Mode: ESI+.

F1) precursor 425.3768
tall (above 50% of base peak): 191.1792 [C14H23+]; 163.1478 [C12H19+]; 161.1315; 149.1333 [C11H17+]
medium (15-50%): 425.3735; 356.3868; 338.3759; 312.3260; 300.3262; 272.2932; 219.1715; 217.2018; 203.1813 [C15H23+]; 201.1688; 189.1660; 175.1473; 159.1157; 156.1012; 147.1167 [C11H15+]; 135.1169 [C10H15+]; 133.1050; 123.1166 [C9H15+]; 121.1010 [C9H13+]; 119.0868 [C9H11+]; 114.0936; 109.1031; 107.0867 [C8H11+]; 95.0849 [C7H11+]
short (below 15%): 366.4091; 215.1772; 205.1960 [C15H25+]; 185.1367; 177.1642 [C13H21+]; 157.1044; 145.1010 [C11H13+]; 138.0919
Call: The ion is C30H49O+. Likely class: Prenol lipids. Confidence 1.00. RT 8.6 min.

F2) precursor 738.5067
tall (above 50% of base peak): 597.4869
medium (15-50%): 598.4903
short (below 15%): 599.4929; 337.2732 [C21H37O3+]; 335.2568; 306.2788 [C20H36NO+]; 304.2620; 263.2371 [C18H31O+]; 261.2204; 161.1335; 149.1328; 135.1172 [C10H15+]; 123.1183; 121.1018 [C9H13+]; 119.0869; 109.1027; 107.0877; 95.0875
Call: phosphatidylethanolamine; PE 36:5; C41H72NO8P; [M+H]+. Sum composition; the individual chains are not resolved. RT 8.8 min.

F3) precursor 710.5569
tall (above 50% of base peak): 276.2680 [C19H34N+]
medium (15-50%): 277.2713
short (below 15%): 548.4996; 532.5101 [C35H66NO2+]; 531.4943; 530.4899; 368.3172 [C22H42NO3+]; 350.3036; 338.3045 [C21H40NO2+]; 294.2809 [C19H36NO+]; 278.2783; 273.2603; 272.2575; 261.2510; 260.2421; 259.2416 [C19H31+]; 247.2399; 147.1174; 133.1025; 108.0866; 97.1023
Call: The ion is C41H76NO8+. Likely class: Sphingolipids. Confidence 0.99. RT 8.8 min.

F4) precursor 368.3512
tall (above 50% of base peak): 282.3152 [C19H40N+ loss of C4H6O2]
medium (15-50%): 326.3415 [C21H44NO+ loss of C2H2O]; 283.3180
short (below 15%): 368.3521 [precursor]; 327.3450; 312.3235; 308.3299
Call: The ion is C23H46NO2+. Confidence 0.99. RT 9.0 min.

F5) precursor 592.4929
tall (above 50% of base peak): 350.3775 [C24H48N+]; 268.2988
medium (15-50%): 592.4954 [precursor]; 590.6589; 574.4852 [C36H64NO4+ loss of H2O]; 436.4133; 351.3831; 291.1947 [C18H27O3+]; 269.3049; 245.1895 [C17H25O+]; 169.1215; 166.1241 [C10H16NO+]; 140.1081 [C8H14NO+]
short (below 15%): 575.4870; 556.4690; 546.4890 [C35H64NO3+ loss of CH2O2]; 437.4182; 418.4017; 406.4034 [C27H52NO+]; 364.3910; 356.3860; 352.3852; 340.3943 [C23H50N+]; 310.3168; 309.2083 [C18H29O4+]; 292.1990; 284.2941 [C18H38NO+]; 263.2000 [C17H27O2+]; 175.0964 [C8H15O4+]; 170.1275; 168.1357; 165.0920 [C10H13O2+]; 151.1132 [C10H15O+]; 141.1129; 125.0967 [C8H13O+]; 111.0820
Call: Likely formula C36H65NO5 ([M+H]+, ion C36H66NO5+). Confidence 0.93. RT 9.2 min.

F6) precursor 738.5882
tall (above 50% of base peak): 276.2689 [C19H34N+]
medium (15-50%): 647.4205; 300.2873; 277.2739
short (below 15%): 649.4284; 648.4270; 647.3650; 599.4974; 597.4953; 561.5506; 560.5438; 559.5301 [C34H71O5+]; 558.5235; 457.3390; 397.3510; 396.3428; 390.3474; 366.3337; 338.3058; 301.2899; 295.2817; 294.2798 [C19H36NO+]; 278.2816; 264.2738; 260.2510; 259.2419 [C19H31+]; 247.2367; 189.1635; 175.1499; 164.0071; 161.1332; 147.1202; 135.1183; 133.1027; 121.0987; 108.0835
Call: The ion is C43H80NO8+. Likely class: Sphingolipids. Confidence 0.98. RT 9.3 min.

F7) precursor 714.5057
tall (above 50% of base peak): 573.4860 [C37H65O4+]
medium (15-50%): 574.4904
short (below 15%): 669.4050; 575.4900; 337.2736 [C21H37O3+]; 319.2574; 311.2563; 307.2803; 306.2804 [C20H36NO+]; 263.2337; 245.2228; 237.2221 [C16H29O+]; 219.2120 [C16H27+]; 175.1481; 163.1467; 161.1360; 149.1329 [C11H17+]; 137.1350; 135.1172 [C10H15+]; 133.1032; 123.1186; 121.1006; 109.1038; 95.0875
Call: Level 3: PE 34:3 | C39H72NO8P | [M+H]+. Sum composition; the individual chains are not resolved. RT 9.3 min.

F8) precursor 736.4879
tall (above 50% of base peak): 164.0081 [C2H8NNaO4P+]
medium (15-50%): 736.4875 [precursor]; 596.4687; 595.4707 [C37H64NaO4+]; 574.4966; 573.4852; 120.9677
short (below 15%): 734.5399; 733.5234; 694.4570; 693.4486 [C37H67NaO8P+ loss of C2H5N]; 637.4871; 613.4733; 598.4661; 597.4782; 576.5149; 575.4977; 457.2308; 440.2349; 439.2220 [C21H37NaO6P+]; 431.2077; 297.1852; 264.2442; 263.2365; 191.1764; 184.0758; 182.0160; 176.9954; 165.0139; 147.1217; 146.0009 [C4H5NO3P+]; 137.1331; 111.1164 [C8H15+]; 110.1106; 107.0876; 95.0891
Call: Likely formula C39H72NO8P ([M+Na]+, ion C39H72NNaO8P+). Likely class: Glycerophospholipids. Confidence 0.94. RT 9.4 min.

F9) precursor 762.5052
tall (above 50% of base peak): 621.4839 [C39H66NaO4+]; 164.0094 [C2H8NNaO4P+]
medium (15-50%): 762.5093 [precursor]; 719.4623 [C39H69NaO8P+ loss of C2H5N]; 622.4924 [C35H70NNaO4P+]; 599.5040; 120.9681 [C2H2O4P+]
short (below 15%): 760.4772; 721.4680; 720.4615 [C38H68NNaO8P+ loss of C3H6]; 639.5001; 623.4951; 601.4982; 600.5078; 479.2704; 449.3019; 440.2281; 439.2186; 263.2395 [C18H31O+]; 184.0746; 165.0114; 145.9987; 138.9795; 123.1193; 95.0859
Call: The ion is C41H74NNaO8P+. Likely class: Glycerophospholipids. Confidence 0.95. RT 9.6 min.

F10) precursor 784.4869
tall (above 50% of base peak): 784.4909 [precursor]; 184.0748 [C5H15NO4P+]
medium (15-50%): 439.2201; 325.2101; 167.9794
short (below 15%): 782.5708; 781.5632; 780.5459; 741.4556 [C43H66O8P+ loss of C2H5N]; 642.6865; 615.4902 [C39H68O3P+]; 613.4538; 600.5043; 599.5048 [C39H67O4+]; 575.5029 [C37H67O4+]; 505.2458; 504.2455; 482.2470 [C28H37NO4P+]; 461.1835; 440.2178; 340.3944 [C23H50N+]; 327.1798; 326.2157; 278.2147; 277.2158 [C18H29O2+]; 267.0453; 229.1482; 185.9922; 185.0743; 180.1051; 175.1539; 163.1448; 161.1322 [C12H17+]; 146.9894; 124.9352; 114.0930
Call: Formula only (level 4): ion C45H71NO8P+; adduct uncertain. RT 9.6 min.

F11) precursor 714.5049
tall (above 50% of base peak): 573.4885 [C37H65O4+]
medium (15-50%): 574.4917; 433.3054
short (below 15%): 619.4955; 613.4676; 597.4840; 575.5007; 461.1972; 434.3202; 335.2595 [C21H35O3+]; 317.2064; 313.2736 [C19H37O3+]; 306.2757; 304.2661; 284.3404; 280.2605; 263.2328; 261.2188; 245.2244; 239.2388 [C16H31O+]; 237.2135; 219.2139; 191.1418; 163.1502; 161.1337 [C12H17+]; 149.1338 [C11H17+]; 135.1149; 133.1041; 131.0847; 124.9396; 123.1168 [C9H15+]; 121.0993; 109.1035; 107.0898; 97.1018; 95.0882
Call: phosphatidylethanolamine; PE 34:3; C39H72NO8P; [M+H]+. Sum composition; the individual chains are not resolved. RT 9.9 min.

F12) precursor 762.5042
tall (above 50% of base peak): 621.4850 [C39H66NaO4+]; 164.0092 [C2H8NNaO4P+]
medium (15-50%): 762.5107 [precursor]; 719.4606 [C39H69NaO8P+ loss of C2H5N]; 622.4933 [C35H70NNaO4P+]; 600.5058; 599.5034; 120.9670
short (below 15%): 759.5746; 721.4578; 720.4609 [C38H68NNaO8P+ loss of C3H6]; 640.5085; 639.4830; 623.4950; 601.5054; 457.2457; 441.2194; 439.2084; 391.3015; 350.2633; 264.2187; 263.2383 [C18H31O+]; 252.1615; 184.0767; 182.0218; 177.0918; 147.1224; 145.9982 [C2H6NNaO3P+]; 138.9785 [C2H4O5P+]; 135.1170 [C10H15+]; 121.1021; 113.1016; 112.1240; 109.1011; 97.0638; 95.0876
Call: Likely formula C41H74NO8P ([M+Na]+, ion C41H74NNaO8P+). Likely class: Glycerophospholipids. Confidence 0.92. RT 10.1 min.

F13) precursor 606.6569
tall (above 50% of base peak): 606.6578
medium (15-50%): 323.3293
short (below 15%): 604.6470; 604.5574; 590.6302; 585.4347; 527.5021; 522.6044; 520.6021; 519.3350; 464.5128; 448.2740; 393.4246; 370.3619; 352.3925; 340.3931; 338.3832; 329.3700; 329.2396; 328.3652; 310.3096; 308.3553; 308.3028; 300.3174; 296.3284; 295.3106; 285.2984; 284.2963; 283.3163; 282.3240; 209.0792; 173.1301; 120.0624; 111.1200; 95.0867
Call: Not annotated. RT 10.6 min.

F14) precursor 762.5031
tall (above 50% of base peak): 621.4824; 164.0093 [C2H8NNaO4P+]
medium (15-50%): 762.5092 [precursor]; 720.4609 [C38H68NNaO8P+ loss of C3H6]; 719.4659 [C39H69NaO8P+ loss of C2H5N]; 622.4871; 600.5073; 599.5021; 439.2211; 145.9985 [C2H6NNaO3P+]; 120.9665
short (below 15%): 721.4665; 695.5901; 641.5152; 639.4607; 601.5066; 482.2541; 461.2102; 458.2375; 440.2338; 337.2709; 263.2398; 208.1618; 204.1845; 182.0163; 176.9872; 165.0132; 147.1169 [C11H15+]; 139.1535; 137.1292; 133.1036; 109.1009; 108.0088; 102.1062; 101.0729; 95.0876
Call: Likely formula C41H74NO8P ([M+Na]+, ion C41H74NNaO8P+). Likely class: Glycerophospholipids. Confidence 0.93. RT 10.6 min.

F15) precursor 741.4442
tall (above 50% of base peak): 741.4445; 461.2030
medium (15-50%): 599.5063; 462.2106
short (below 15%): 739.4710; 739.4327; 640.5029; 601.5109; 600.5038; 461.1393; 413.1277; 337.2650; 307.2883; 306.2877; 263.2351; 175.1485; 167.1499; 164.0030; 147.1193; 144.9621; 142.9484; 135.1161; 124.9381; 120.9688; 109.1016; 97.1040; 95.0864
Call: Unknown. RT 11.1 min.

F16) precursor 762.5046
tall (above 50% of base peak): 621.4871 [C39H66NaO4+]; 164.0084 [C2H8NNaO4P+]; 120.9672
medium (15-50%): 719.4641 [C39H69NaO8P+ loss of C2H5N]; 622.4778; 600.5044; 599.5015
short (below 15%): 762.4995 [precursor]; 759.4833; 758.5257; 720.4655; 639.4957; 623.4944; 462.2115; 457.2279; 439.2299; 278.1866; 263.2312; 251.2088; 245.2270 [C18H29+]; 219.1746 [C15H23O+]; 219.0958; 203.1760; 184.0724; 182.0227; 175.1436; 175.1080; 165.0141; 153.1293; 145.9949; 133.0972; 123.1186; 109.1086; 108.0894; 99.0820; 97.0766
Call: The ion is C41H74NNaO8P+. Likely class: Glycerophospholipids. Confidence 0.95. RT 11.2 min.

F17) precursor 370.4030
tall (above 50% of base peak): 282.3154 [C19H40N+ loss of C5H12O]
medium (15-50%): 300.3256 [C19H42NO+ loss of C5H10]; 283.3193
short (below 15%): 370.4034 [precursor]; 368.4268; 338.3766; 301.3322; 284.3270; 268.2989; 254.2828; 240.2687; 226.2528; 198.2212; 184.2058; 170.1908; 156.1766; 142.1607; 100.1127
Call: The ion is C24H52NO+. Likely class: Organonitrogen compounds. Confidence 0.99. RT 11.4 min.

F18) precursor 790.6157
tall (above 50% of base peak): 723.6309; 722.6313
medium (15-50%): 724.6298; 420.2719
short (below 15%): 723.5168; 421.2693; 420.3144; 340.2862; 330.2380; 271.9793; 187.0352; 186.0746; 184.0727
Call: No confident match or formula. RT 11.5 min.

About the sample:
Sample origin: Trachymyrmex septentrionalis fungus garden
Mass spectrometer: maXis
Sample: extract: dichloromethane:methanol 2:1; method: C18 reversed phase, ESI positive, maXis Q-TOF; material: fungus garden
Dataset: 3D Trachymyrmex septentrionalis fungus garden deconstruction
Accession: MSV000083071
